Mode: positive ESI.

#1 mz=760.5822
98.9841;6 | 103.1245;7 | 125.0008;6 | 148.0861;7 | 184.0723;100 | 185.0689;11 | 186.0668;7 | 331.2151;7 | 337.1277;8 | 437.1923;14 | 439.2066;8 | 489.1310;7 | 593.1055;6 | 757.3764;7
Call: [M+H]+ of PC 34:1, C42H82NO8P (rule-based lipid annotation). Only the total of carbons and double bonds is known. Retention 6.0 min.
Annotated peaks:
- 98.9841 H4O4P+
- 185.0689 C8H11NO4+•

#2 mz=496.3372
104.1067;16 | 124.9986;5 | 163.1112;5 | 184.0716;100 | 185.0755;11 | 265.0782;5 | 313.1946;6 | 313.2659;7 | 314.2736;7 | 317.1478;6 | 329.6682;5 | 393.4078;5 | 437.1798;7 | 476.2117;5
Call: Level 3: LPC 16:0 | C24H50NO7P | [M+H]+. Retention 6.5 min.
Annotated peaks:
- 104.1067 C5H14NO+
- 124.9986 C2H6O4P+
- 163.1112 C11H15O+

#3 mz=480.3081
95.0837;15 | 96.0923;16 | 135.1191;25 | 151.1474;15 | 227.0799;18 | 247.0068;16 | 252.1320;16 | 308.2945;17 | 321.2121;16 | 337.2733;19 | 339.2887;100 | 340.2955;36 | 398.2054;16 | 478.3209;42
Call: Level 3: LPE 18:1 | C23H46NO7P | [M+H]+. Double-bond position and branching are not determined. Retention 6.6 min.
Annotated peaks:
- 151.1474 C11H19+
- 308.2945 C20H38NO+
- 337.2733 C21H37O3+
- 339.2887 C21H39O3+

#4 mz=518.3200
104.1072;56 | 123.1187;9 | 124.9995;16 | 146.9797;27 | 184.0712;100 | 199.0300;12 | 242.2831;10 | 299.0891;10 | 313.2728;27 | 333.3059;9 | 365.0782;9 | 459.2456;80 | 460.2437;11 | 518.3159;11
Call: Composition C24H50NNaO7P+; not identified further. Class: Glycerophospholipids. Confidence 1.00. Retention 6.7 min.
Annotated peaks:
- 104.1072 C5H14NO+
- 242.2831 C16H36N+
- 313.2728 C19H37O3+
- 459.2456 C21H41NaO7P+
- 460.2437 C20H40NNaO7P+
- 518.3159 C24H50NNaO7P+ precursor

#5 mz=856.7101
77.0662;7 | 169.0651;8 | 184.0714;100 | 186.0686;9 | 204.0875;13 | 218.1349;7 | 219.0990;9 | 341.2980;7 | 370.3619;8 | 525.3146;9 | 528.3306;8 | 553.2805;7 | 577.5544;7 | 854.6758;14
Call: Lipid: PC O-42:2 (C50H98NO7P, [M+H]+). Sum composition; the individual chains are not resolved. Retention 8.0 min.
Annotated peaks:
- 169.0651 C12H9O+
- 577.5544 C38H73O3+

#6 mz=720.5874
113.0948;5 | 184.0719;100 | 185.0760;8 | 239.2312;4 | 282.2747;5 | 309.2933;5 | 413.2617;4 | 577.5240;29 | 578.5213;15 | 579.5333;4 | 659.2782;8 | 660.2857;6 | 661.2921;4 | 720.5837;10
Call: ether phosphatidylcholine; PC O-32:0; C40H82NO7P; [M+H]+. Only the total of carbons and double bonds is known. Retention 8.2 min.
Annotated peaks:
- 113.0948 C7H13O+
- 413.2617 C19H42O7P+
- 578.5213 C33H73NO4P+
- 579.5333 C37H71O4+
- 720.5837 C40H83NO7P+ precursor

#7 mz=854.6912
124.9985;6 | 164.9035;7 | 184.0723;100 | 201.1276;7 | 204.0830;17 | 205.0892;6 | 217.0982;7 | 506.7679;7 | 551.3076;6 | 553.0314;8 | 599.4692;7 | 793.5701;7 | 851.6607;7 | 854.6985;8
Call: Level 3: PC O-42:3 | C50H96NO7P | [M+H]+. Retention 8.2 min.
Annotated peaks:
- 124.9985 C2H6O4P+
- 201.1276 C14H17O+
- 217.0982 C10H18O3P+
- 854.6985 C50H97NO7P+ precursor

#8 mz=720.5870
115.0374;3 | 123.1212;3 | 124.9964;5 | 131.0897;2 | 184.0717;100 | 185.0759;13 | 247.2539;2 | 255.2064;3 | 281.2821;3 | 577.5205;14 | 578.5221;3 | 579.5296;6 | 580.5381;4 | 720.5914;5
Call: ether phosphatidylcholine; PC O-32:0; C40H82NO7P; [M+H]+. Only the total of carbons and double bonds is known. Retention 8.7 min.
Annotated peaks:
- 577.5205 C37H69O4+
- 579.5296 C37H71O4+
- 720.5914 C40H83NO7P+ precursor

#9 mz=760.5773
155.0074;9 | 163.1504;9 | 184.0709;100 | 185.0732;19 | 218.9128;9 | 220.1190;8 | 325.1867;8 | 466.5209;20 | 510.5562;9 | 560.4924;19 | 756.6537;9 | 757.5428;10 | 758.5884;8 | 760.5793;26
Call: [M+H]+ of PC 34:1, C42H82NO8P (rule-based lipid annotation). Only the total of carbons and double bonds is known. Retention 11.3 min.
Annotated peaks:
- 510.5562 C34H72NO+
- 760.5793 C42H83NO8P+ precursor

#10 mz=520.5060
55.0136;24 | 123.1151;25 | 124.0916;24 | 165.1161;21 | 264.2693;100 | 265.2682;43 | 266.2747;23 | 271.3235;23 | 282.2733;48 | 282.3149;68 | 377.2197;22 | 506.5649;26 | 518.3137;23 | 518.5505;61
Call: Lipid: Cer 18:1;O2/16:0 (C34H67NO3, [M+H-H2O]+). Retention 11.6 min.
Annotated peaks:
- 264.2693 C18H34N+
- 282.3149 C19H40N+

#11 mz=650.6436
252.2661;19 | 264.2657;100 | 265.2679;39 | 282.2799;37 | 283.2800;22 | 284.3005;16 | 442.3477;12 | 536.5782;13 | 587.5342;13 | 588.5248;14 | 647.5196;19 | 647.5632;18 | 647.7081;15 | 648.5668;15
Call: [M+H]+ of Cer 18:1;O2/24:0, C42H83NO3 (rule-based lipid annotation). Double-bond positions are not determined. Retention 12.4 min.
Annotated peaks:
- 252.2661 C17H34N+
- 264.2657 C18H34N+
- 282.2799 C18H36NO+
- 536.5782 C36H74NO+

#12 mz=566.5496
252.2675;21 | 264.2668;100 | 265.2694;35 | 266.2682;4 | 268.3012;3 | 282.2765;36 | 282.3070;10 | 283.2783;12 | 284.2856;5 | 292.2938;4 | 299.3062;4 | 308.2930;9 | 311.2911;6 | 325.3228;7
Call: Level 3: Cer 18:1;O2/18:0 | C36H71NO3 | [M+H]+. Double-bond positions are not determined. Retention 12.6 min.
Annotated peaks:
- 252.2675 C17H34N+
- 264.2668 C18H34N+
- 282.2765 C18H36NO+
- 308.2930 C20H38NO+
- 311.2911 C20H39O2+

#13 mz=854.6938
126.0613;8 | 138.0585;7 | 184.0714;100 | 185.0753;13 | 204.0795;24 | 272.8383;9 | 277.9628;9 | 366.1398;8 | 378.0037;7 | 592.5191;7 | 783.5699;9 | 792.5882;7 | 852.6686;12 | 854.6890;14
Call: Level 3: PC O-42:3 | C50H96NO7P | [M+H]+. Retention 13.3 min.
Annotated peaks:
- 204.0795 C15H10N+
- 854.6890 C50H97NO7P+ precursor

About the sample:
Organism listed for the study: Homo sapiens
Acquired on: maXis
Dose: pH 5
Study: WinCF pH Experiment Dec 2015
Accession: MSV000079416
